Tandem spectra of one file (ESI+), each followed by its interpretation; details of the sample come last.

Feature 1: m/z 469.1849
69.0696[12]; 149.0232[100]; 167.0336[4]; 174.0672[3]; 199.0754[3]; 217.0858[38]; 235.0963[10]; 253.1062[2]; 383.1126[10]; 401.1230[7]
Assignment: Tentative composition C26H29O8+. (p = 0.58). tR 17.4 min.
Assigned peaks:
  69.0696 C5H9+
  149.0232 C8H5O3+
  167.0336 C8H7O4+
  217.0858 C13H13O3+
  235.0963 C13H15O4+
  383.1126 C21H19O7+
  401.1230 C21H21O8+

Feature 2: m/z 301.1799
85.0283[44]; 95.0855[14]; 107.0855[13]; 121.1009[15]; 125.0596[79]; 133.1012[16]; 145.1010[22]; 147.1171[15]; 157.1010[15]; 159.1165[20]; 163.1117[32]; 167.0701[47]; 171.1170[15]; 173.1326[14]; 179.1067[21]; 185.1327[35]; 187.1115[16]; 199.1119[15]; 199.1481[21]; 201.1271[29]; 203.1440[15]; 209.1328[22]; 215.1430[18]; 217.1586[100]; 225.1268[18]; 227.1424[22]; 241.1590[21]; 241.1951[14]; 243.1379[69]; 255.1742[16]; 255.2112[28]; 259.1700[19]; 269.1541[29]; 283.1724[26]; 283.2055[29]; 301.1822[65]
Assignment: The ion is C19H25O3+. (p = 0.96). tR 17.4 min.
Assigned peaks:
  85.0283 C4H5O2+
  95.0855 C7H11+
  107.0855 C8H11+
  121.1009 C9H13+
  125.0596 C7H9O2+
  133.1012 C10H13+
  145.1010 C11H13+
  147.1171 C11H15+
  157.1010 C12H13+
  159.1165 C12H15+
  163.1117 C11H15O+
  167.0701 C9H11O3+
  171.1170 C13H15+
  173.1326 C13H17+
  179.1067 C11H15O2+
  185.1327 C14H17+
  187.1115 C13H15O+
  199.1119 C14H15O+
  199.1481 C15H19+
  201.1271 C14H17O+
  209.1328 C16H17+
  215.1430 C15H19O+
  217.1586 C15H21O+
  225.1268 C16H17O+
  227.1424 C16H19O+
  241.1590 C17H21O+
  243.1379 C16H19O2+
  255.1742 C18H23O+
  269.1541 C18H21O2+
  301.1822 precursor

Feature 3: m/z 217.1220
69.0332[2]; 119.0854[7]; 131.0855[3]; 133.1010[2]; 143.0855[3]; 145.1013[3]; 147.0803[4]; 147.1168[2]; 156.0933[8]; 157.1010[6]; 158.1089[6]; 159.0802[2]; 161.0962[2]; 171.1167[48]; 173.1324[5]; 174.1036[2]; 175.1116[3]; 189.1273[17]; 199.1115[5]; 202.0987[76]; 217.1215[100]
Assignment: The ion is C14H17O2+. (p = 0.99). tR 17.6 min.
Assigned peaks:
  119.0854 C9H11+
  143.0855 C11H11+
  147.0803 C10H11O+
  156.0933 C12H12+•
  157.1010 C12H13+
  171.1167 C13H15+
  173.1324 C13H17+
  189.1273 C13H17O+
  199.1115 C14H15O+
  202.0987 C13H14O2+•
  217.1215 precursor

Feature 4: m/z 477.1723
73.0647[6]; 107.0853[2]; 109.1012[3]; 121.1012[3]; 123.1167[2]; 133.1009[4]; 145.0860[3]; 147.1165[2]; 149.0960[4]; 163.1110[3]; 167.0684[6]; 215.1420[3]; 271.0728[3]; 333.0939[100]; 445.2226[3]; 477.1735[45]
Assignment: The ion is C22H30NaO10+. (p = 0.97). tR 17.6 min.
Assigned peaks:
  73.0647 C4H9O+
  167.0684 C7H12NaO3+
  333.0939 C15H18NaO7+
  477.1735 precursor

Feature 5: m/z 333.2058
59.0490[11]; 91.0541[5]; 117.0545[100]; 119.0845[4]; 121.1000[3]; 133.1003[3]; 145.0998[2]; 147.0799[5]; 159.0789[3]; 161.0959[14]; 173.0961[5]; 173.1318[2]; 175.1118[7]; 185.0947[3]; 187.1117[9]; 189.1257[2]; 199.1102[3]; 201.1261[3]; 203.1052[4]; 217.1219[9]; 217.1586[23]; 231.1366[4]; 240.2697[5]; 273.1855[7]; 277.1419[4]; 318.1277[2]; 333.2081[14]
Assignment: The ion is C20H29O4+. (p = 0.99). tR 17.7 min.
Assigned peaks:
  59.0490 C3H7O+
  91.0541 C7H7+
  117.0545 C5H9O3+
  147.0799 C10H11O+
  161.0959 C11H13O+
  173.0961 C12H13O+
  175.1118 C12H15O+
  187.1117 C13H15O+
  217.1219 C14H17O2+
  217.1586 C15H21O+
  333.2081 precursor

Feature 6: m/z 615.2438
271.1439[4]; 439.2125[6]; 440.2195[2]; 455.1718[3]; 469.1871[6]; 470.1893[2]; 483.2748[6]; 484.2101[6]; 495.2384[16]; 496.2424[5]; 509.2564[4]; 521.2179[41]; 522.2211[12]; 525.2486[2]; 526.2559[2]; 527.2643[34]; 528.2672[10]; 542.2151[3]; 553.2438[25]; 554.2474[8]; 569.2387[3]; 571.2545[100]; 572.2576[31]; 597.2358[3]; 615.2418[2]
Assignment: Ion C33H35N4O8+, likely [M+H]+ of C33H34N4O8; structure open. Class: Tetrapyrroles and derivatives. (p = 0.97). tR 17.7 min.
Assigned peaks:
  271.1439 C16H19N2O2+
  439.2125 C27H27N4O2+
  469.1871 C27H25N4O4+
  483.2748 C30H35N4O2+
  484.2101 C30H30NO5+
  527.2643 C31H35N4O4+
  553.2438 C32H33N4O5+
  571.2545 C32H35N4O6+
  615.2418 precursor

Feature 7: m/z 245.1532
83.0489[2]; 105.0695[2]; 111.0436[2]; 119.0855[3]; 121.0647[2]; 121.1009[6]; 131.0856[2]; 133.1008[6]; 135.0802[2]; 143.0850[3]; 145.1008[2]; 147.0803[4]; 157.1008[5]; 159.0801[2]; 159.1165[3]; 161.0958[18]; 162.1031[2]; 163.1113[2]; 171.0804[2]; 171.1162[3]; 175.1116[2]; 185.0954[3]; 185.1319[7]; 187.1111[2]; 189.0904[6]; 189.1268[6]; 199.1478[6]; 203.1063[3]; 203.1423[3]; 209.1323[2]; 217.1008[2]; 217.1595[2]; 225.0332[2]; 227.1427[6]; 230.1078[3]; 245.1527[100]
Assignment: The ion is C16H21O2+. (p = 1.00). tR 17.8 min.
Assigned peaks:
  83.0489 C5H7O+
  105.0695 C8H9+
  111.0436 C6H7O2+
  119.0855 C9H11+
  121.0647 C8H9O+
  121.1009 C9H13+
  131.0856 C10H11+
  133.1008 C10H13+
  135.0802 C9H11O+
  143.0850 C11H11+
  145.1008 C11H13+
  147.0803 C10H11O+
  157.1008 C12H13+
  159.0801 C11H11O+
  159.1165 C12H15+
  161.0958 C11H13O+
  162.1031 C11H14O+•
  163.1113 C11H15O+
  171.0804 C12H11O+
  171.1162 C13H15+
  175.1116 C12H15O+
  185.0954 C13H13O+
  185.1319 C14H17+
  187.1111 C13H15O+
  189.0904 C12H13O2+
  189.1268 C13H17O+
  199.1478 C15H19+
  203.1063 C13H15O2+
  203.1423 C14H19O+
  209.1323 C16H17+
  227.1427 C16H19O+
  245.1527 precursor

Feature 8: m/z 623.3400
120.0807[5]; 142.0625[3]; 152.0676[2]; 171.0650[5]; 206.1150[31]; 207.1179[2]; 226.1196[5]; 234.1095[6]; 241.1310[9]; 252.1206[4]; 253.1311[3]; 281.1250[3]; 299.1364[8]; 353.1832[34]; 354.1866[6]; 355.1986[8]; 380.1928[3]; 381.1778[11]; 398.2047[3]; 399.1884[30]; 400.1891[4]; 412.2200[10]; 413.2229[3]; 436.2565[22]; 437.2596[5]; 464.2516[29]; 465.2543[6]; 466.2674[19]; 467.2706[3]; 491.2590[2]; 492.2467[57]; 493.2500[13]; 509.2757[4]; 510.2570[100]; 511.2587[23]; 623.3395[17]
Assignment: Ion C32H48N4NaO7+, likely [M+Na]+ of C32H48N4O7; structure open. (p = 0.99). tR 18.0 min.
Assigned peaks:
  120.0807 C8H10N+
  171.0650 C8H11O4+
  206.1150 C10H17NNaO2+
  226.1196 C13H17NNaO+
  234.1095 C11H17NNaO3+
  241.1310 C13H18N2NaO+
  252.1206 C11H19NNaO4+
  299.1364 C15H20N2NaO3+
  353.1832 C19H26N2NaO3+
  355.1986 C19H28N2NaO3+
  381.1778 C20H26N2NaO4+
  399.1884 C20H28N2NaO5+
  412.2200 C21H31N3NaO4+
  436.2565 C24H35N3NaO3+
  464.2516 C25H35N3NaO4+
  466.2674 C25H37N3NaO4+
  492.2467 C26H35N3NaO5+
  510.2570 C26H37N3NaO6+
  623.3395 precursor

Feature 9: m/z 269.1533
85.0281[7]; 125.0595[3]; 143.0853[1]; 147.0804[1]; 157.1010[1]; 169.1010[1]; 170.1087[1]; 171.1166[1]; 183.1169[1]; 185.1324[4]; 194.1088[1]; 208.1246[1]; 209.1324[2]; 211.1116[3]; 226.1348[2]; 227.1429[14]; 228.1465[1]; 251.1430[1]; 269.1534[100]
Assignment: The ion is C18H21O2+. (p = 0.99). tR 18.1 min.
Assigned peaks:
  85.0281 C4H5O2+
  125.0595 C7H9O2+
  143.0853 C11H11+
  147.0804 C10H11O+
  157.1010 C12H13+
  171.1166 C13H15+
  183.1169 C14H15+
  185.1324 C14H17+
  209.1324 C16H17+
  211.1116 C15H15O+
  226.1348 C16H18O+•
  227.1429 C16H19O+
  251.1430 C18H19O+
  269.1534 precursor

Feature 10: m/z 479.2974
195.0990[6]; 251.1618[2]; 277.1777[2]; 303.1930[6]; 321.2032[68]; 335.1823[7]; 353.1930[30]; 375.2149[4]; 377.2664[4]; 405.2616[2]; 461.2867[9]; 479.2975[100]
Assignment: Ion C25H44NaO7+, likely [M+Na]+ of C25H44O7; structure open. (p = 0.99). tR 18.2 min.
Assigned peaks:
  195.0990 C9H16NaO3+
  303.1930 C17H28NaO3+
  321.2032 C17H30NaO4+
  335.1823 C17H28NaO5+
  353.1930 C17H30NaO6+
  377.2664 C21H38NaO4+
  461.2867 C25H42NaO6+
  479.2975 precursor

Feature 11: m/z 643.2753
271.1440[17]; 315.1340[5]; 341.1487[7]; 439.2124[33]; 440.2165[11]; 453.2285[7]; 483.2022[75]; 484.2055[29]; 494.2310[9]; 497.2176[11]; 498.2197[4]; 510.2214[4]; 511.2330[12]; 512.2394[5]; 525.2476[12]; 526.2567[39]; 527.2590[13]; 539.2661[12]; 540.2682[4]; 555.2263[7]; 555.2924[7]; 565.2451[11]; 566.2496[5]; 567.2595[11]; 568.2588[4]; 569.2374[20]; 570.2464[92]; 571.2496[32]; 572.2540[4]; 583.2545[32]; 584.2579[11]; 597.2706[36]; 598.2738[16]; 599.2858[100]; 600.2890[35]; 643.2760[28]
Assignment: Ion C35H39N4O8+, likely [M+H]+ of C35H38N4O8; structure open. Class: Tetrapyrroles and derivatives. (p = 0.99). tR 18.2 min.
Assigned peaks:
  271.1440 C16H19N2O2+
  315.1340 C17H19N2O4+
  341.1487 C19H21N2O4+
  439.2124 C27H27N4O2+
  453.2285 C28H29N4O2+
  494.2310 C32H32NO4+
  497.2176 C29H29N4O4+
  511.2330 C30H31N4O4+
  567.2595 C33H35N4O5+
  569.2374 C32H33N4O6+
  583.2545 C33H35N4O6+
  597.2706 C34H37N4O6+
  599.2858 C34H39N4O6+
  643.2760 precursor

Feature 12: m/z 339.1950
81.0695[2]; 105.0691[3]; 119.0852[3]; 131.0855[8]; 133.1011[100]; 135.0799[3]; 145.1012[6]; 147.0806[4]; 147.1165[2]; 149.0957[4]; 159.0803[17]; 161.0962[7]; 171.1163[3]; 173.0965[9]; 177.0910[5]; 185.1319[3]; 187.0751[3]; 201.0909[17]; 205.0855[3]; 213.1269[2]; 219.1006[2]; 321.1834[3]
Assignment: The ion is C22H27O3+. (p = 1.00). tR 18.4 min.
Assigned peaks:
  131.0855 C10H11+
  133.1011 C10H13+
  145.1012 C11H13+
  159.0803 C11H11O+
  161.0962 C11H13O+
  173.0965 C12H13O+
  177.0910 C11H13O2+
  201.0909 C13H13O2+

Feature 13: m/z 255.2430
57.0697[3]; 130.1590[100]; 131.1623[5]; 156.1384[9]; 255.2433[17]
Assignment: Ion C15H31N2O+, likely [M+H]+ of C15H30N2O; structure open. Class: Organic carbonic acids and derivatives. (p = 0.99). tR 18.4 min.
Assigned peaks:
  130.1590 C8H20N+
  156.1384 C9H18NO+
  255.2433 precursor
Ranked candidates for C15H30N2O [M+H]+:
  1,1-dibutyl-3-cyclohexylurea, CCCCN(CCCC)C(=O)NC1CCCCC1, p=0.32
  3-cyclohexyl-1,1-bis(2-methylpropyl)urea, CC(C)CN(CC(C)C)C(=O)NC1CCCCC1, p=0.17
  other, p=0.51

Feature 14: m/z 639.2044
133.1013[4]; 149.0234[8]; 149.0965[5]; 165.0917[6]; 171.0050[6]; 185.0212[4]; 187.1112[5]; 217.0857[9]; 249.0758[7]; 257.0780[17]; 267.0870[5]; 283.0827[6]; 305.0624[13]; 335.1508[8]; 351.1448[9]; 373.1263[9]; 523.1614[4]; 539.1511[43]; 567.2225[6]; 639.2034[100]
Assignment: Ion C31H36NaO13+, likely [M+Na]+ of C31H36O13; structure open. (p = 0.92). tR 18.4 min.
Assigned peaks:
  133.1013 C10H13+
  149.0234 C8H5O3+
  149.0965 C10H13O+
  165.0917 C10H13O2+
  185.0212 C9H6NaO3+
  187.1112 C13H15O+
  217.0857 C13H13O3+
  249.0758 C13H13O5+
  257.0780 C13H14NaO4+
  305.0624 C13H14NaO7+
  539.1511 C26H28NaO11+
  639.2034 precursor

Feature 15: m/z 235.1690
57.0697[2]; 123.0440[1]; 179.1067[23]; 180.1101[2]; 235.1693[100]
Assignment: C15H22O2, seen as [M+H]+; assigned to 3,5-Ditert-butyl-4-hydroxybenzaldehyde, CC(C)(C)c1cc(C=O)cc(C(C)(C)C)c1O. (p = 0.91). tR 18.5 min.
Assigned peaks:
  57.0697 C4H9+ (piece *C(C)(C)C)
  179.1067 C11H15O2+ (piece *c1cc(C=O)cc(C(C)(C)C)c1O)
  235.1693 precursor
Ranked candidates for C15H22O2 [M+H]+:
  3,5-Ditert-butyl-4-hydroxybenzaldehyde, CC(C)(C)c1cc(C=O)cc(C(C)(C)C)c1O, p=0.91
  3,5-Di-tert-butylsalicylaldehyde, CC(C)(C)c1cc(C=O)c(O)c(C(C)(C)C)c1, p=0.05
  other, p=0.04

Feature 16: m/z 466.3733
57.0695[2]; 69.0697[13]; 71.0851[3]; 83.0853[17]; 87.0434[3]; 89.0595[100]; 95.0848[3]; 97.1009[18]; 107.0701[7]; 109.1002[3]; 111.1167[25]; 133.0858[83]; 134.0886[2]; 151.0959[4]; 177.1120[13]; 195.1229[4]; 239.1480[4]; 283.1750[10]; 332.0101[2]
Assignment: Ion C24H52NO7+, likely [M+NH4]+ of C24H48O7; structure open. Class: Organooxygen compounds. (p = 0.98). tR 18.5 min.
Assigned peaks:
  69.0697 C5H9+
  83.0853 C6H11+
  97.1009 C7H13+
  107.0701 C4H11O3+
  111.1167 C8H15+
  195.1229 C8H19O5+
  239.1480 C10H23O6+
  283.1750 C12H27O7+
Ranked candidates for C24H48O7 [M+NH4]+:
  CCCCCCCCCCC=COCCOCCOCCOCCOCCOCCO (in silico), p=0.08
  OCCOCCOCCOCCOCCOCCOC1CCCCCCCCCCC1 (in silico), p=0.05
  other, p=0.87

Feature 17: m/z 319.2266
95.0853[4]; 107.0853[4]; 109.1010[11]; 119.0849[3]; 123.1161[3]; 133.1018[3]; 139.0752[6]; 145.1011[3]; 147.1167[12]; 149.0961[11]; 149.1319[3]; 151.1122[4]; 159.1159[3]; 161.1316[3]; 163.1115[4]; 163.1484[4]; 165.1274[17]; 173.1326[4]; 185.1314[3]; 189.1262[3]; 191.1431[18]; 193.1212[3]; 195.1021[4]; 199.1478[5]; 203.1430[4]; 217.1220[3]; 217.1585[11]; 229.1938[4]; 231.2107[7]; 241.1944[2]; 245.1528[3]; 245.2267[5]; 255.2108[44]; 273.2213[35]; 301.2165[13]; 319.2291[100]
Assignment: Level 3: C20H30O3 | [M+H]+ | Steviol or isomer | C=C1CC23CCC4C(C)(C(=O)O)CCCC4(C)C2CCC1(O)C3. (Prenol lipids). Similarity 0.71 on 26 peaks. tR 18.6 min.
Assigned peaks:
  95.0853 C7H11+
  107.0853 C8H11+
  109.1010 C8H13+
  119.0849 C9H11+
  123.1161 C9H15+
  133.1018 C10H13+
  145.1011 C11H13+
  147.1167 C11H15+
  149.1319 C11H17+
  159.1159 C12H15+
  161.1316 C12H17+
  163.1115 C11H15O+
  165.1274 C11H17O+
  173.1326 C13H17+
  185.1314 C14H17+
  191.1431 C13H19O+
  193.1212 C12H17O2+
  199.1478 C15H19+
  203.1430 C14H19O+
  229.1938 C17H25+
  231.2107 C17H27+
  241.1944 C18H25+
  255.2108 C19H27+
  273.2213 C19H29O+
  301.2165 C20H29O2+
  319.2291 precursor

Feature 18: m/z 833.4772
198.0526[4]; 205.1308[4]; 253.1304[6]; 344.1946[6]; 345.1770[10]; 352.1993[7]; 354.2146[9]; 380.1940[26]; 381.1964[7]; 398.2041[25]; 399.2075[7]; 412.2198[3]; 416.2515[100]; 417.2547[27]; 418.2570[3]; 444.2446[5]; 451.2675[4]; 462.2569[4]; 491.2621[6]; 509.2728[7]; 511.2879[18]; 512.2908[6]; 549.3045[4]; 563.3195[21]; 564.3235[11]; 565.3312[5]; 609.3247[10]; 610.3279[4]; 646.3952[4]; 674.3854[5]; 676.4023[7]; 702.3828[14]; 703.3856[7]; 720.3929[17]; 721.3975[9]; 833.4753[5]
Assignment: Ion C43H66N6NaO9+, likely [M+Na]+ of C43H66N6O9; structure open. (p = 0.91). tR 18.9 min.
Assigned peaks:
  198.0526 C10H9NNaO2+
  253.1304 C14H18N2NaO+
  344.1946 C17H27N3NaO3+
  352.1993 C19H27N3NaO2+
  354.2146 C19H29N3NaO2+
  380.1940 C20H27N3NaO3+
  416.2515 C21H35N3NaO4+
  444.2446 C19H34N5O7+
  462.2569 C22H37N3NaO6+
  564.3235 C27H47N3NaO8+
  565.3312 C25H46N6NaO7+
  676.4023 C36H55N5NaO6+
  702.3828 C37H53N5NaO7+
  720.3929 C37H55N5NaO8+
  833.4753 precursor

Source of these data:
Source given for the study: environmental samples
Instrument: Q Exactive
Preparation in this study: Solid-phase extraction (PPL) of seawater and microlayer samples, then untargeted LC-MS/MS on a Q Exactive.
Extract: solid-phase extraction (PPL)
Material: dissolved organic matter
Setting: seaspray mesocosm
Project: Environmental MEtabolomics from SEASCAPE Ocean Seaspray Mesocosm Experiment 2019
